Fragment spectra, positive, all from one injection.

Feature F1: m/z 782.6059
m/z 184.0734 (I 999) C5H15NO4P+; m/z 86.0962 (I 33)
Result: Composition C45H85NO7P+; not identified further. Likely class: Glycerophospholipids.

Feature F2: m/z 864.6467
m/z 184.0733 (I 999) C5H15NO4P+
Result: Ion C50H91NO8P+, likely [M+H]+ of C50H90NO8P; structure open. Likely class: Glycerophospholipids.

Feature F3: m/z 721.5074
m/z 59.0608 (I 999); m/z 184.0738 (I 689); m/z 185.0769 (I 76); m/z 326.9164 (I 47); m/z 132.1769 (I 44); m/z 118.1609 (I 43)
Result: Unassigned.

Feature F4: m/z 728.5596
m/z 339.2894 (I 999) C21H39O3+; m/z 390.2766 (I 231) C20H41NO4P+; m/z 95.0856 (I 42) C7H11+; m/z 81.0700 (I 37); m/z 292.2999 (I 36); m/z 121.1012 (I 32); m/z 135.1167 (I 30)
Result: Ion C41H79NO7P+, likely [M+H]+ of C41H78NO7P; structure open. Likely class: Glycerophospholipids.

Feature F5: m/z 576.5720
m/z 558.5605 (I 999) C38H72NO+ loss of H2O; m/z 576.5715 (I 821) C38H74NO2+ precursor; m/z 336.3257 (I 439) C22H42NO+; m/z 264.2694 (I 83) C18H34N+; m/z 83.0854 (I 59) C6H11+; m/z 427.5005 (I 52); m/z 97.1010 (I 51) C7H13+; m/z 471.2577 (I 48); m/z 261.2682 (I 47); m/z 63.0141 (I 44)
m/z 67.0546 (I 40)
Result: Composition C38H74NO2+; not identified further.

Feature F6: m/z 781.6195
m/z 598.5536 (I 999); m/z 722.5466 (I 922) C40H78NNaO6P+ loss of C3H9N; m/z 781.6105 (I 394) C43H87N2NaO6P+ precursor; m/z 86.0968 (I 244) C5H12N+; m/z 146.9824 (I 109) C2H5NaO4P+; m/z 542.9882 (I 83); m/z 537.9592 (I 80); m/z 87.8835 (I 71); m/z 115.0322 (I 63); m/z 63.0242 (I 55)
Result: Ion C43H87N2NaO6P+, likely [M+Na]+ of C43H87N2O6P; structure open.

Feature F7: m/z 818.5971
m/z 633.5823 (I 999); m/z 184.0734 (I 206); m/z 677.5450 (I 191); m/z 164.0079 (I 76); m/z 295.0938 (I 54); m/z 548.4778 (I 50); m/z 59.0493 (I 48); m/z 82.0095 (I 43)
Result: Not annotated.

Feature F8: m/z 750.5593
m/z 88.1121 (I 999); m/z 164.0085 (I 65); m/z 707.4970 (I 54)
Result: No annotation.

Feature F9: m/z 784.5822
m/z 184.0733 (I 999); m/z 146.9817 (I 248) C2H5NaO4P+; m/z 601.5170 (I 174); m/z 725.5124 (I 102) C39H75NaO8P+ loss of C3H9N; m/z 86.0966 (I 93) C5H12N+; m/z 784.5826 (I 84) C42H84NNaO8P+ precursor; m/z 579.5325 (I 60)
Result: Composition C42H84NNaO8P+; not identified further. Likely class: Glycerophospholipids. Another ion of the same compound would help confirm this.

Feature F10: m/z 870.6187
m/z 685.6122 (I 999) C45H81O4+ loss of C3H8NO6P; m/z 829.4598 (I 91); m/z 740.3666 (I 90); m/z 637.2283 (I 90); m/z 465.1760 (I 83); m/z 171.9882 (I 76)
Result: Lipid: PS 42:3 (C48H88NO10P, [M+H]+).

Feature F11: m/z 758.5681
m/z 184.0734 (I 999) C5H15NO4P+; m/z 185.0770 (I 47)
Result: Ion C42H81NO8P+, likely [M+H]+ of C42H80NO8P; structure open. Likely class: Glycerophospholipids.

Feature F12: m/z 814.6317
m/z 184.0734 (I 999) C5H15NO4P+
Result: Ion C46H89NO8P+, likely [M+H]+ of C46H88NO8P; structure open. Likely class: Glycerophospholipids.

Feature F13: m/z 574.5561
m/z 262.2527 (I 999) C18H32N+; m/z 280.2635 (I 123) C18H34NO+; m/z 250.2526 (I 76) C17H32N+; m/z 264.2679 (I 62) C18H34N+
Result: Composition C38H72NO2+; not identified further. Likely class: Fatty Acyls.

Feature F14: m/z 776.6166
m/z 184.0734 (I 999) C5H15NO4P+; m/z 59.0607 (I 88)
Result: PC 35:0, C43H86NO8P, [M+H]+; phosphatidylcholine by its class-specific fragments.

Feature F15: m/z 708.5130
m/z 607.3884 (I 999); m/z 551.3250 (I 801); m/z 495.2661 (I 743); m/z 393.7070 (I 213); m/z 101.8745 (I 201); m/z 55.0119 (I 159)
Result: Unknown.

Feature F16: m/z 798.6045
m/z 184.0735 (I 999) C5H15NO4P+; m/z 657.5814 (I 43) C43H77O4+ loss of C2H8NO4P
Result: Best ion formula, uncertain: C45H85NO8P+.

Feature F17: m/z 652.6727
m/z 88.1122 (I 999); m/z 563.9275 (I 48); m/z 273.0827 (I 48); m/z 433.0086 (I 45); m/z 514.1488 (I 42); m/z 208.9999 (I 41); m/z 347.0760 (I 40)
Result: No confident match or formula.

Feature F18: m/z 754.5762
m/z 363.2892 (I 999) C23H39O3+; m/z 392.2924 (I 463) C20H43NO4P+; m/z 271.2418 (I 166) C20H31+; m/z 205.1951 (I 121) C15H25+; m/z 81.0699 (I 117) C6H9+; m/z 121.1013 (I 94) C9H13+; m/z 93.0699 (I 91) C7H9+; m/z 95.0856 (I 88) C7H11+; m/z 129.0551 (I 82) C6H9O3+; m/z 107.0855 (I 80) C8H11+
m/z 135.1171 (I 79) C10H15+; m/z 294.3145 (I 71) C20H40N+; m/z 67.0545 (I 65) C5H7+; m/z 109.1011 (I 58) C8H13+; m/z 79.0542 (I 58) C6H7+; m/z 307.3005 (I 55) C21H39O+; m/z 159.1173 (I 47) C12H15+; m/z 85.0649 (I 46) C5H9O+
Result: Composition C43H81NO7P+; not identified further. Likely class: Glycerophospholipids.

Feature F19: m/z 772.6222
m/z 184.0735 (I 999) C5H15NO4P+; m/z 631.5666 (I 318) C41H75O4+ loss of C3H12NO3P; m/z 772.6191 (I 38) C44H87NO7P+ precursor
Result: ether phosphatidylcholine; PC O-36:2; C44H86NO7P; [M+H]+. Only the total of carbons and double bonds is known.

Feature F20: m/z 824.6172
m/z 184.0733 (I 999) C5H15NO4P+; m/z 683.5985 (I 393) C45H79O4+ loss of C2H8NO4P; m/z 144.1005 (I 41); m/z 300.2990 (I 39); m/z 594.4448 (I 39); m/z 509.1696 (I 36); m/z 728.8272 (I 36)
Result: Composition C47H87NO8P+; not identified further. Likely class: Glycerophospholipids.

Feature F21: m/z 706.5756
m/z 565.5559 (I 999) C37H73O3+ loss of C2H8NO4P; m/z 71.0858 (I 360) C5H11+; m/z 57.0702 (I 176) C4H9+; m/z 85.1011 (I 168) C6H13+; m/z 184.0739 (I 166) C5H15NO4P+; m/z 675.9734 (I 102); m/z 265.0611 (I 95); m/z 300.2468 (I 82); m/z 155.0368 (I 75)
Result: Composition C39H81NO7P+; not identified further. Likely class: Glycerophospholipids.

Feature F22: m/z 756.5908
m/z 393.3365 (I 999) C25H45O3+; m/z 364.2595 (I 264) C22H36O4+•; m/z 81.0700 (I 62) C6H9+; m/z 95.0861 (I 44) C7H11+; m/z 83.0855 (I 37); m/z 367.3206 (I 34); m/z 539.8039 (I 33); m/z 121.1006 (I 32); m/z 109.1011 (I 31); m/z 390.2796 (I 30)
Result: Composition C43H83NO7P+; not identified further.

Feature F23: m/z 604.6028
m/z 586.5908 (I 999) C40H76NO+ loss of H2O; m/z 604.6053 (I 812) C40H78NO2+ precursor; m/z 364.3589 (I 357) C24H46NO+; m/z 69.0699 (I 56) C5H9+; m/z 121.1006 (I 49) C9H13+; m/z 471.6885 (I 44); m/z 97.1016 (I 44) C7H13+; m/z 275.8467 (I 37); m/z 117.9653 (I 36)
Result: Composition C40H78NO2+; not identified further.

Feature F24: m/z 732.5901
m/z 591.5690 (I 999) C39H75O3+ loss of C2H8NO4P; m/z 184.0744 (I 784) C5H15NO4P+; m/z 71.0857 (I 451) C5H11+; m/z 85.1011 (I 225) C6H13+; m/z 133.0863 (I 181); m/z 89.0600 (I 160); m/z 585.8953 (I 146); m/z 57.0339 (I 135) C3H5O+; m/z 667.3920 (I 131); m/z 57.0703 (I 127) C4H9+
m/z 123.9459 (I 116); m/z 177.1116 (I 114); m/z 538.7079 (I 111); m/z 83.9664 (I 104); m/z 63.9655 (I 104); m/z 113.8545 (I 101)
Result: Composition C41H83NO7P+; not identified further. Likely class: Glycerophospholipids.

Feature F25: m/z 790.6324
m/z 184.0733 (I 999) C5H15NO4P+; m/z 185.0769 (I 171); m/z 186.0777 (I 110); m/z 86.0965 (I 31)
Result: Composition C44H89NO8P+; not identified further. Likely class: Glycerophospholipids.

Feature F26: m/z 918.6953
m/z 184.0734 (I 999) C5H15NO4P+; m/z 628.3307 (I 42); m/z 752.2076 (I 41); m/z 789.7540 (I 38); m/z 271.1749 (I 37); m/z 432.1446 (I 37); m/z 498.8540 (I 34); m/z 628.2183 (I 33); m/z 322.2211 (I 33); m/z 87.9266 (I 33)
m/z 179.0089 (I 31)
Result: Fragments are those of a phosphatidylcholine. Mass fits PC 46:6, C54H96NO8P, as [M+H]+. Sum composition; the individual chains are not resolved.

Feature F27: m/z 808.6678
m/z 262.2535 (I 999) C18H32N+; m/z 628.6006 (I 323); m/z 242.7482 (I 109); m/z 384.3789 (I 92); m/z 305.7080 (I 89); m/z 78.9963 (I 80)
Result: Ion C48H90NO8+, likely [M+H]+ of C48H89NO8; structure open.

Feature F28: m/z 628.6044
m/z 262.2528 (I 999) C18H32N+; m/z 280.2632 (I 172) C18H34NO+; m/z 264.2684 (I 158) C18H34N+; m/z 250.2524 (I 89) C17H32N+; m/z 628.5988 (I 74) C42H78NO2+ precursor; m/z 610.5921 (I 32)
Result: Composition C42H78NO2+; not identified further.

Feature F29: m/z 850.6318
m/z 184.0735 (I 999) C5H15NO4P+; m/z 709.6128 (I 626) C47H81O4+ loss of C2H8NO4P; m/z 423.3832 (I 370) C27H51O3+; m/z 707.8580 (I 101); m/z 834.3813 (I 97); m/z 745.1878 (I 91); m/z 679.2228 (I 90); m/z 743.5673 (I 88); m/z 148.0714 (I 72)
Result: Composition C49H89NO8P+; not identified further. Likely class: Glycerophospholipids.

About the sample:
Source: Homo sapiens
Acquired on: Thermo Q Exactive Orbitrap
Preparation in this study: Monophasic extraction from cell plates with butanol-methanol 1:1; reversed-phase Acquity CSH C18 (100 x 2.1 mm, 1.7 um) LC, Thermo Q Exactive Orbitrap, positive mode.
Extract: butanol-methanol 1:1
Genotype: THEM6 knockout 2 (CRISPR)
Strain: 22Rv1
Material: prostate cancer cells
Sample: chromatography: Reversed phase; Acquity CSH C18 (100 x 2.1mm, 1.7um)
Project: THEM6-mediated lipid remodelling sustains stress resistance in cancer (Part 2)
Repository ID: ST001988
